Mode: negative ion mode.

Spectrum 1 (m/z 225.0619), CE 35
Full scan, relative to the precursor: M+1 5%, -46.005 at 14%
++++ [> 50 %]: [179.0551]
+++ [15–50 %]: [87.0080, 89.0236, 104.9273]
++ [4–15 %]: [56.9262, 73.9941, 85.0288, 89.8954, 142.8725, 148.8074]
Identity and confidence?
Ion formula C7H13O8-; adduct and structure open. tR 2.1 min.
Peak assignments: 179.0551 C6H11O6- (CH2O2 lost); 89.0236 C3H5O3-; 87.0080 C3H3O3-; 85.0288 C4H5O2-

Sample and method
Organism: Homo sapiens
MS platform: Thermo Fusion Tribrid Orbitrap
This injection: clinical group: non-IBD control; treatment: none (non-IBD control); material: colon biopsy; sample source: Biopsy; chromatography: Reversed phase; ACQUITY UPLC CSH C18 (100 x 1 mm, 1.7 um); factor: Control
Data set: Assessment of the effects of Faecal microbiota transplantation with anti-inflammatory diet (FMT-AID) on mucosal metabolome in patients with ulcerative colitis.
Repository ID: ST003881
